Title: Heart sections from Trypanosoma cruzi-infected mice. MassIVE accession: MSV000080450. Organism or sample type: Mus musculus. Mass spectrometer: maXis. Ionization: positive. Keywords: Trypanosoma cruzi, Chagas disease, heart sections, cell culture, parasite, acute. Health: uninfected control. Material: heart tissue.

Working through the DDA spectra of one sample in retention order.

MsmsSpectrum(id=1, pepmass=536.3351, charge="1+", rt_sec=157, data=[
    (79.057,3.46),
    (81.073,6.12),
    (86.099,47.61),
    (87.102,3.62),
    (91.057,2.27),
    (95.089,2.97),
    (97.068,2.00),
    (98.987,4.89),
    (104.110,23.67),
    (105.113,2.23),
    (123.083,2.04),
    (125.002,35.40),
    (126.008,2.39),
    (127.079,2.64),
    (143.015,2.15),
    (184.075,100.00),
    (185.077,2.34),
    (518.326,15.91,"C26H49NO7P+ loss of H2O"),
    (519.337,2.78),
    (534.321,3.83),
    (536.335,3.22,"C26H51NO8P+ (precursor)")
])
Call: Composition C26H51NO8P+; not identified further. This ion alone may not settle the call. (p = 0.94)

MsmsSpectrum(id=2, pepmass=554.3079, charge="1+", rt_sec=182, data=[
    (75.050,10.08),
    (79.058,7.69),
    (80.055,4.60),
    (81.073,18.13),
    (85.104,5.39),
    (87.104,4.86),
    (91.058,16.17),
    (93.071,14.59),
    (95.087,12.29),
    (96.074,4.42),
    (96.091,6.54),
    (98.986,10.96),
    (101.026,37.94),
    (110.075,5.57),
    (117.074,4.86),
    (119.032,4.60),
    (119.088,9.64),
    (123.118,5.48,"C9H15+"),
    (124.016,10.08,"C2H7NO3P+"),
    (125.002,15.48),
    (131.087,13.09),
    (155.011,6.98,"C3H8O5P+"),
    (161.137,4.95),
    (166.068,4.86),
    (175.063,27.69,"C10H9NO2+•"),
    (184.075,19.90),
    (185.078,6.98),
    (239.240,6.01),
    (276.260,5.57),
    (282.285,14.94),
    (313.277,25.90,"C22H35N+•"),
    (314.267,8.04,"C18H36NO3+"),
    (413.293,100.00,"C23H41O6+ loss of C2H8NO4P"),
    (414.297,14.77),
    (415.301,17.50),
    (554.309,17.50)
])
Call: Composition C25H49NO10P+; not identified further. (p = 0.99)

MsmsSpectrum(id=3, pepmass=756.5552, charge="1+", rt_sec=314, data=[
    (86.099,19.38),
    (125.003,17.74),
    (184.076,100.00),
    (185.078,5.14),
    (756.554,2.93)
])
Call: C42H79NO8P+; most likely C42H78NO8P as [M+H]+. No structure assigned. Class: Glycerophospholipids. (p = 0.96)

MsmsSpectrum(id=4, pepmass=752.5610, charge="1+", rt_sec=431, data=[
    (79.057,9.95),
    (81.072,9.95),
    (85.103,4.04),
    (86.098,23.91),
    (87.058,30.88),
    (88.063,5.79),
    (88.113,4.90,"C5H14N+"),
    (91.057,15.23),
    (93.073,16.85),
    (95.088,11.66),
    (105.074,8.26),
    (106.076,3.41),
    (107.088,4.30),
    (117.072,7.06),
    (119.087,3.53),
    (121.104,4.30),
    (125.002,14.51),
    (133.104,7.87),
    (147.121,3.79),
    (184.076,100.00),
    (185.079,8.47),
    (186.082,6.98),
    (189.167,3.53),
    (203.187,5.32),
    (294.318,4.13),
    (361.275,14.04,"C23H37O3+"),
    (362.280,3.87),
    (383.143,4.72),
    (387.291,4.43,"C25H39O3+"),
    (392.290,4.17),
    (439.204,6.21),
    (440.215,3.96),
    (495.268,6.64),
    (607.389,3.41),
    (608.385,3.66),
    (752.563,4.85,"C43H79NO7P+ (precursor)")
])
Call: C43H79NO7P+; most likely C43H78NO7P as [M+H]+. No structure assigned. Class: Glycerophospholipids. (p = 0.90)

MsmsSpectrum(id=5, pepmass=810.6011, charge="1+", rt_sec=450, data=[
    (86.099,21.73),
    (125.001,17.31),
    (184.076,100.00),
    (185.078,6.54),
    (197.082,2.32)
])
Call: Composition C44H86NNaO8P+; not identified further. This ion alone may not settle the call. (p = 0.94)
